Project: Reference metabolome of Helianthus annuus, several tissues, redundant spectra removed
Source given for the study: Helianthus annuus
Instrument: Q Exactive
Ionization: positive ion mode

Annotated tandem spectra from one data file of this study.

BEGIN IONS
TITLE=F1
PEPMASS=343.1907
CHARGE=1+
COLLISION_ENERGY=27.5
343.1906 100 C21H27O4+ (precursor)
283.1696 44 C19H23O2+ (C2H4O2 lost)
241.1225 31 C16H17O2+
227.1067 20 C15H15O2+
81.0706 20 C6H9+
105.0704 19 C8H9+
229.1219 14
91.0547 13 C7H7+
283.2057 13
107.0861 13 C8H11+
213.0913 13 C14H13O2+
79.0550 12 C6H7+
143.0855 12 C11H11+
213.1268 12
END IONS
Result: Composition C21H27O4+; not identified further.

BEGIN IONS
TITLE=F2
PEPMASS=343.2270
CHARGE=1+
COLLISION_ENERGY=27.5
283.1699 100 C19H23O2+ (C3H8O lost)
241.1224 63 C16H17O2+
81.0706 57 C6H9+
105.0704 55 C8H9+
93.0705 42 C7H9+
79.0550 40 C6H7+
107.0860 39 C8H11+
227.1071 37 C15H15O2+
283.2055 37
131.0858 37 C10H11+
143.0858 35 C11H11+
343.2281 34 C22H31O3+ (precursor)
91.0548 32 C7H7+
157.1014 31 C12H13+
END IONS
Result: Composition C22H31O3+; not identified further.

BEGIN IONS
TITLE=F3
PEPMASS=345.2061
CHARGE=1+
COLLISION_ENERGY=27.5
133.0650 100 C9H9O+
345.2052 49 C21H29O4+ (precursor)
315.0498 28
215.1069 27 C14H15O2+
71.0499 22 C4H7O+
127.1121 20 C8H15O+
301.1798 19 C19H25O3+ (C2H4O lost)
175.0755 17 C11H11O2+
119.0861 16 C9H11+
213.1273 15 C15H17O+
105.0703 15 C8H9+
123.0805 14 C8H11O+
327.1955 14 C21H27O3+ (H2O lost)
107.0861 14 C8H11+
END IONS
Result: Composition C21H29O4+; not identified further.

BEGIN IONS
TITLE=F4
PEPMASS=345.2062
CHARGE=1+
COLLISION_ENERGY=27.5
127.1120 100 C8H15O+
315.0500 54
71.0500 46 C4H7O+
177.0548 21 C10H9O3+
271.1324 14
312.0626 13
219.1019 12 C13H15O3+
245.1178 11 C15H17O3+
109.1018 10 C8H13+
330.0733 9
345.2073 9 C21H29O4+ (precursor)
327.1948 8
231.1013 8
133.0652 7 C9H9O+
END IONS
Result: Composition C21H29O4+; not identified further.

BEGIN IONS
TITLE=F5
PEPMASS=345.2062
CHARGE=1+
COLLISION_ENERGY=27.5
127.1120 100 C8H15O+
71.0500 35 C4H7O+
315.0500 29
345.2057 17 C21H29O4+ (precursor)
219.1020 13 C13H15O3+
121.0652 11 C8H9O+
327.1955 11 C21H27O3+ (H2O lost)
109.1017 10 C8H13+
301.1803 10 C19H25O3+ (C2H4O lost)
215.1070 7 C14H15O2+
67.0553 7 C5H7+
285.1487 7 C18H21O3+ (C3H8O lost)
312.0630 5
55.0550 5 C4H7+
END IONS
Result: Composition C21H29O4+; not identified further.

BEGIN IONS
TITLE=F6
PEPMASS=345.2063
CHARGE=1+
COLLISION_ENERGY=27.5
243.1382 100 C16H19O2+
203.1068 85 C13H15O2+
345.2060 84 C21H29O4+ (precursor)
287.1644 61 C18H23O3+ (C3H6O lost)
189.0910 54 C12H13O2+
229.1224 51 C15H17O2+
283.1691 45
301.1808 39 C19H25O3+ (C2H4O lost)
327.1953 35
285.1847 33
215.1070 32 C14H15O2+
289.1441 27 C17H21O4+ (C4H8 lost)
173.0968 25 C12H13O+
227.1072 25 C15H15O2+
END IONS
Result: Composition C21H29O4+; not identified further.

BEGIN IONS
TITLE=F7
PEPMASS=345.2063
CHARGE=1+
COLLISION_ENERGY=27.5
345.2061 100 C21H29O4+ (precursor)
127.1120 68 C8H15O+
289.1436 61 C17H21O4+ (C4H8 lost)
229.1227 60 C15H17O2+
301.1796 39
71.0500 36 C4H7O+
243.1383 32 C16H19O2+
175.0756 31 C11H11O2+
285.1846 31
109.1017 30 C8H13+
203.1067 25 C13H15O2+
67.0551 22 C5H7+
215.1071 19 C14H15O2+
173.0965 19 C12H13O+
END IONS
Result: Composition C21H29O4+; not identified further.

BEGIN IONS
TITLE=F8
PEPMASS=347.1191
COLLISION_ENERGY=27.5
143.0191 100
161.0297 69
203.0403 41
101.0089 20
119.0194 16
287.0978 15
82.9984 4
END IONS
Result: Unknown.

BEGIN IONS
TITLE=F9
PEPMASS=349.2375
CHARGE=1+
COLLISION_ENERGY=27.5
219.1744 100 C15H23O+
57.0344 41 C3H5O+
91.0548 38 C7H7+
93.0704 35 C7H9+
79.0549 30 C6H7+
67.0551 28 C5H7+
81.0706 26 C6H9+
105.0704 26 C8H9+
119.0859 23 C9H11+
95.0861 22 C7H11+
131.0858 21 C10H11+
349.2380 17 C21H33O4+ (precursor)
107.0859 17 C8H11+
133.1014 16 C10H13+
END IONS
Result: Composition C21H33O4+; not identified further.

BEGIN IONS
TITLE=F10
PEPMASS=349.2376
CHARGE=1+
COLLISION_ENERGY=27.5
79.0550 100 C6H7+
81.0706 90 C6H9+
107.0860 82 C8H11+
105.0704 76 C8H9+
91.0548 75 C7H7+
93.0705 74 C7H9+
275.2006 64 C18H27O2+ (C3H6O2 lost)
67.0551 64 C5H7+
119.0858 58 C9H11+
349.2371 57 C21H33O4+ (precursor)
123.0808 49 C8H11O+
57.0344 48 C3H5O+
95.0861 47 C7H11+
69.0707 46 C5H9+
END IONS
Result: Composition C21H33O4+; not identified further.

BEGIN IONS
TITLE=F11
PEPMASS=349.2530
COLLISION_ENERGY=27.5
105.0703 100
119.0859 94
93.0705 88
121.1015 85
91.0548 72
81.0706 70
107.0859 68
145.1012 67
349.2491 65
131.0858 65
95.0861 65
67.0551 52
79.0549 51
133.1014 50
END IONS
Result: Unassigned.

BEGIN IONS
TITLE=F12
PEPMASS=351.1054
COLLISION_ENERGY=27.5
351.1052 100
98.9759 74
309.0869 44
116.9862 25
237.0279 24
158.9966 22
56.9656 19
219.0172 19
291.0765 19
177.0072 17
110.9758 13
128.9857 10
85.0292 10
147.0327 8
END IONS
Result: Not annotated.

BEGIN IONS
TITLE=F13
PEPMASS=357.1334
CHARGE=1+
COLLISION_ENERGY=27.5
137.0598 100 C8H9O2+
307.0966 67 C19H15O4+ (CH6O2 lost)
321.1121 42 C20H17O4+ (2 H2O lost)
289.0859 33 C19H13O3+ (CH8O3 lost)
261.0913 28 C18H13O2+ (C2H8O4 lost)
247.0752 27 C17H11O2+
339.1227 26 C20H19O5+ (H2O lost)
165.0549 26 C9H9O3+
219.0806 26 C16H11O+
277.0863 21 C18H13O3+ (C2H8O3 lost)
235.0753 20 C16H11O2+
218.0728 19 C16H10O+•
161.0598 17 C10H9O2+
327.1227 17 C19H19O5+ (CH2O lost)
END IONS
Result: Likely formula C20H20O6 ([M+H]+, ion C20H21O6+).
Chance of each structure for C20H20O6 [M+H]+: Balanophonin, COc1cc(C2Oc3c(OC)cc(C=CC=O)cc3C2CO)ccc1O (0.43); COc1cc2c(cc1O)-c1c(OC)cc(C=CC=O)cc1C(CO)C2O (0.04); not listed (0.53)

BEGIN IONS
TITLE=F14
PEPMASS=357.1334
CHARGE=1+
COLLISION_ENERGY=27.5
137.0598 100 C8H9O2+
151.0392 20 C8H7O3+
357.1334 18 C20H21O6+ (precursor)
327.1229 10 C19H19O5+ (CH2O lost)
122.0366 8
143.0493 6 C10H7O+
END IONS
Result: Composition C20H21O6+; not identified further.
Chance of each structure: Pluviatilol, COc1cc(C2OCC3C(c4ccc5c(c4)OCO5)OCC23)ccc1O as [M+H]+ (0.30); 6-hydroxypinoresinol, COc1cc(C2OCC3C2COC3(O)c2ccc(O)c(OC)c2)ccc1O as [M+H-H2O]+ (0.22); 4alpha-hydroxypinoresinol, COc1cc(C2OC(O)C3C(c4ccc(O)c(OC)c4)OCC23)ccc1O as [M+H-H2O]+ (0.08); COc1cc(C2OCC3(OC3c3ccc(O)c(OC)c3)C2CO)ccc1O as [M+H-H2O]+ (0.05); not listed (0.35)

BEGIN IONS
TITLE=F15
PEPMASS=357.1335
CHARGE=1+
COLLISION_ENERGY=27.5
137.0599 100 C8H9O2+
151.0392 21 C8H7O3+
357.1335 21 C20H21O6+ (precursor)
327.1234 11 C19H19O5+ (CH2O lost)
122.0365 8
143.0493 6 C10H7O+
205.0860 4
203.0702 3
END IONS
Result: Composition C20H21O6+; not identified further.
Chance of each structure: Pluviatilol, COc1cc(C2OCC3C(c4ccc5c(c4)OCO5)OCC23)ccc1O as [M+H]+ (0.30); 6-hydroxypinoresinol, COc1cc(C2OCC3C2COC3(O)c2ccc(O)c(OC)c2)ccc1O as [M+H-H2O]+ (0.22); 4alpha-hydroxypinoresinol, COc1cc(C2OC(O)C3C(c4ccc(O)c(OC)c4)OCC23)ccc1O as [M+H-H2O]+ (0.08); COc1cc(C2OCC3(OC3c3ccc(O)c(OC)c3)C2CO)ccc1O as [M+H-H2O]+ (0.05); not listed (0.35)

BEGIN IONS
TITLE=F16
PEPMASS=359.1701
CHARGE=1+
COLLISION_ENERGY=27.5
93.0706 100 C7H9+
163.1120 60 C11H15O+
191.1066 57 C12H15O2+
121.1016 57 C9H13+
81.0706 56 C6H9+
107.0860 55 C8H11+
299.1489 49 C15H23O6+ (C2H4O2 lost)
137.0599 46 C8H9O2+
105.0703 37 C8H9+
151.0393 36 C8H7O3+
145.1012 34 C11H13+
121.0651 32 C8H9O+
167.1071 32 C10H15O2+
79.0549 32 C6H7+
END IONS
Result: Likely formula C17H26O8 ([M+H]+, ion C17H27O8+).

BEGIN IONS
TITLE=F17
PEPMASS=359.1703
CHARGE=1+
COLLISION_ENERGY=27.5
93.0705 100 C7H9+
191.1068 66 C12H15O2+
163.1120 64 C11H15O+
121.1015 64 C9H13+
81.0706 59 C6H9+
107.0860 56 C8H11+
299.1491 54 C15H23O6+ (C2H4O2 lost)
149.0965 42 C10H13O+
167.1071 39 C10H15O2+
79.0550 32 C6H7+
145.1013 31 C11H13+
109.0655 30 C7H9O+
105.0703 29 C8H9+
169.0862 28 C9H13O3+
END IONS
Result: Likely formula C17H26O8 ([M+H]+, ion C17H27O8+).

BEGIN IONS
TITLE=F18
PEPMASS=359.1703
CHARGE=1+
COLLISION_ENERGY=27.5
197.1175 100 C11H17O3+
107.0861 33 C8H11+
179.1068 20 C11H15O2+
133.1015 19 C10H13+
167.1071 13 C10H15O2+
85.0291 9 C4H5O2+
151.1119 8 C10H15O+
121.1016 8 C9H13+
105.0706 6 C8H9+
119.0859 6 C9H11+
93.0705 6 C7H9+
161.0965 5 C11H13O+
91.0547 4
149.0962 4
END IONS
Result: Likely formula C17H26O8 ([M+H]+, ion C17H27O8+).

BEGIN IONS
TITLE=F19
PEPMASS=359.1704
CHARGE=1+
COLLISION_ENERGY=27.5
191.1069 100 C12H15O2+
163.1120 84 C11H15O+
145.1015 48 C11H13+
105.0704 48 C8H9+
121.1016 47 C9H13+
93.0705 45 C7H9+
107.0859 33 C8H11+
121.0652 30 C8H9O+
209.1175 28 C12H17O3+
227.1276 23 C12H19O4+
135.0805 23 C9H11O+
181.1227 20 C11H17O2+
83.0498 19 C5H7O+
119.0859 19 C9H11+
END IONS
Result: Likely formula C17H26O8 ([M+H]+, ion C17H27O8+).

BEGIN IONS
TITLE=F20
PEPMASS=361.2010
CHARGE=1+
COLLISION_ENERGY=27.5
361.2012 100 C21H29O5+ (precursor)
263.1281 58 C15H19O4+ (C6H10O lost)
55.0551 42 C4H7+
215.1068 40 C14H15O2+
83.0499 30 C5H7O+
71.0499 29 C4H7O+
301.1803 26 C19H25O3+ (C2H4O2 lost)
127.1121 26 C8H15O+
315.1961 24 C20H27O3+ (CH2O2 lost)
333.2065 18 C20H29O4+ (CO lost)
217.1225 17 C14H17O2+
203.1068 16 C13H15O2+
189.0910 15 C12H13O2+
319.1553 15 C18H23O5+ (C3H6 lost)
END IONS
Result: Composition C21H29O5+; not identified further.

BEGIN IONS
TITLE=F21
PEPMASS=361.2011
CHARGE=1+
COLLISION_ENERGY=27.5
361.2010 100 C21H29O5+ (precursor)
71.0500 31 C4H7O+
215.1068 29 C14H15O2+
263.1278 28 C15H19O4+ (C6H10O lost)
127.1121 26 C8H15O+
315.1956 25 C20H27O3+ (CH2O2 lost)
301.1801 22 C19H25O3+ (C2H4O2 lost)
229.1229 13 C15H17O2+
175.0755 12 C11H11O2+
189.0918 11 C12H13O2+
55.0551 11 C4H7+
203.1065 11 C13H15O2+
217.1229 9 C14H17O2+
67.0551 8 C5H7+
END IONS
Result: Composition C21H29O5+; not identified further.

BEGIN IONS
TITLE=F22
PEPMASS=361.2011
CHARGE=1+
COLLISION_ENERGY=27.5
109.1016 100 C8H13+
361.2004 62 C21H29O5+ (precursor)
83.0499 61 C5H7O+
301.1799 61 C19H25O3+ (C2H4O2 lost)
67.0551 58 C5H7+
219.1015 58 C13H15O3+
55.0551 45 C4H7+
343.1908 41 C21H27O4+ (H2O lost)
243.1380 37 C16H19O2+
279.1231 36 C15H19O5+ (C6H10 lost)
305.1391 33 C17H21O5+ (C4H8 lost)
81.0707 30 C6H9+
215.1066 29 C14H15O2+
189.0913 28 C12H13O2+
END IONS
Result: Composition C21H29O5+; not identified further.

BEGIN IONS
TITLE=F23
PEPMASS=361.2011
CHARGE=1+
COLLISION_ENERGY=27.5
361.2012 100 C21H29O5+ (precursor)
57.0708 98 C4H9+
217.0862 71 C13H13O3+
259.1332 38 C16H19O3+
83.0499 32 C5H7O+
319.1541 30 C18H23O5+ (C3H6 lost)
231.1020 29 C14H15O3+
91.0549 24 C7H7+
55.0552 21 C4H7+
85.0656 19 C5H9O+
179.0709 18 C10H11O3+
79.0549 17 C6H7+
81.0707 12 C6H9+
191.0705 12 C11H11O3+
END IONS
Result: Composition C21H29O5+; not identified further.

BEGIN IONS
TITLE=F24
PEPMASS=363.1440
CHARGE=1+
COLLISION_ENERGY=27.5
185.0962 100 C13H13O+
195.0809 96 C14H11O+
213.0911 94 C14H13O2+
241.0865 90 C15H13O3+
167.0861 72 C13H11+
142.0779 71 C11H10+•
143.0859 69 C11H11+
157.1012 59 C12H13+
69.0342 57 C4H5O+
259.0962 55
83.0499 50 C5H7O+
128.0623 49 C10H8+•
117.0702 48 C9H9+
129.0698 48 C10H9+
END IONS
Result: Likely formula C19H22O7 ([M+H]+, ion C19H23O7+).
Chance of each structure for C19H22O7 [M+H]+: Deacetylorientalide, C=C(C)C(=O)OC1C(O)C(C=O)=CCCC(CO)=CC2OC(=O)C(=C)C21 (0.16); not listed (0.84)

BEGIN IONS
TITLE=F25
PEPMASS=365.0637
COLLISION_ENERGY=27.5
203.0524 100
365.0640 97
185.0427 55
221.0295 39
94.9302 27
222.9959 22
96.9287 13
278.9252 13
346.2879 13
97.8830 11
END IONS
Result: Unassigned.

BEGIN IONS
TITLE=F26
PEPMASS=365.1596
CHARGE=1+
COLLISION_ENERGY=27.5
169.1013 100 C13H13+
215.1068 94 C14H15O2+
197.0963 79 C14H13O+
243.1015 72 C15H15O3+
69.0343 71 C4H5O+
261.1125 68 C15H17O4+
154.0779 64 C12H10+•
155.0858 62 C12H11+
143.0856 60 C11H11+
91.0548 60 C7H7+
105.0704 51 C8H9+
173.0963 50 C12H13O+
128.0623 50 C10H8+•
117.0703 45 C9H9+
END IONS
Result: Likely formula C19H24O7 ([M+H]+, ion C19H25O7+). Class: Prenol lipids.

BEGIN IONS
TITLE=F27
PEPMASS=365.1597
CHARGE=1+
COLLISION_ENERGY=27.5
169.1015 100 C13H13+
105.0703 87 C8H9+
197.0964 86 C14H13O+
215.1067 78 C14H15O2+
243.1016 66 C15H15O3+
129.0700 50 C10H9+
91.0549 45 C7H7+
141.0701 44 C11H9+
154.0779 43 C12H10+•
79.0550 40 C6H7+
155.0853 40 C12H11+
143.0855 39 C11H11+
187.1118 39 C13H15O+
201.0908 37 C13H13O2+
END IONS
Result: Likely formula C19H24O7 ([M+H]+, ion C19H25O7+). Class: Prenol lipids.

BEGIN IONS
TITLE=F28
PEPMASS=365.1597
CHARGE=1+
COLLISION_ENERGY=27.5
169.1014 100 C13H13+
215.1068 100 C14H15O2+
197.0964 93 C14H13O+
261.1125 83 C15H17O4+
69.0343 77 C4H5O+
243.1017 76 C15H15O3+
143.0858 74 C11H11+
91.0548 69 C7H7+
155.0859 62 C12H11+
154.0779 60 C12H10+•
225.0912 58
129.0702 53 C10H9+
173.0964 52 C12H13O+
105.0703 49 C8H9+
END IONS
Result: Likely formula C19H24O7 ([M+H]+, ion C19H25O7+). Class: Prenol lipids.

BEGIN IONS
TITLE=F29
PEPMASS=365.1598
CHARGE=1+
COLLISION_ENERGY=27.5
169.1014 100 C13H13+
197.0963 88 C14H13O+
215.1068 80 C14H15O2+
105.0703 76 C8H9+
243.1022 70 C15H15O3+
225.0913 48
154.0780 45 C12H10+•
141.0699 44 C11H9+
143.0855 40 C11H11+
91.0549 37 C7H7+
79.0550 37 C6H7+
129.0702 37 C10H9+
155.0860 34 C12H11+
187.1119 32 C13H15O+
END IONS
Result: Likely formula C19H24O7 ([M+H]+, ion C19H25O7+). Class: Prenol lipids.

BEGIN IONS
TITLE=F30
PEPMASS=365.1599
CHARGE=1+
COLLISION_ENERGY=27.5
169.1015 100 C13H13+
197.0963 96 C14H13O+
243.1021 93 C15H15O3+
69.0343 88 C4H5O+
215.1073 88 C14H15O2+
261.1124 77 C15H17O4+
143.0857 72 C11H11+
155.0858 72 C12H11+
91.0550 65 C7H7+
154.0777 60 C12H10+•
173.0966 58 C12H13O+
225.0912 57
141.0701 52 C11H9+
105.0705 51 C8H9+
END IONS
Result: Likely formula C19H24O7 ([M+H]+, ion C19H25O7+). Class: Prenol lipids.

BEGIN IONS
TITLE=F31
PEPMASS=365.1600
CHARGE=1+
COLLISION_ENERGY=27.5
263.0918 100 C14H15O5+
217.0498 80 C12H9O4+
301.1436 77 C18H21O4+ (CH2O2 + H2O lost)
269.1174 71 C17H17O3+ (C2H8O4 lost)
241.1225 66 C16H17O2+
315.1226 59
245.0809 56 C14H13O4+
159.0804 47 C11H11O+
227.1068 46 C15H15O2+
242.1304 46 C16H18O2+•
221.0443 39 C11H9O5+
333.1331 37
319.1545 36 C18H23O5+ (CH2O2 lost)
175.0755 36 C11H11O2+
END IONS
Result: Likely formula C19H24O7 ([M+H]+, ion C19H25O7+).

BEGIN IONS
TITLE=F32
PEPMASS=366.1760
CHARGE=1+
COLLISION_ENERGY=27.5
85.0291 100 C4H5O2+
127.0392 70 C6H7O3+
105.0187 65 C3H5O4+
87.0083 46 C3H3O3+
69.0343 38 C4H5O+
97.0290 35 C5H5O2+
145.0497 31 C6H9O4+
109.0288 28 C6H5O2+
81.0342 26 C5H5O+
231.0500 17
159.0290 16 C6H7O5+
99.0447 14 C5H7O2+
73.0291 8 C3H5O2+
55.0187 8 C3H3O+
END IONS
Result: Likely formula C15H24O9 ([M+NH4]+, ion C15H28NO9+).
Chance of each structure for C15H24O9 [M+NH4]+: CCC=CCCOC1OC(COC(=O)CC(=O)O)C(O)C(O)C1O (0.43); not listed (0.57)

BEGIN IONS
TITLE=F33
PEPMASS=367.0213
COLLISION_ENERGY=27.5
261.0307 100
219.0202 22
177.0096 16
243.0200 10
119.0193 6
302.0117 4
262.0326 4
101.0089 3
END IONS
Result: No confident match or formula.
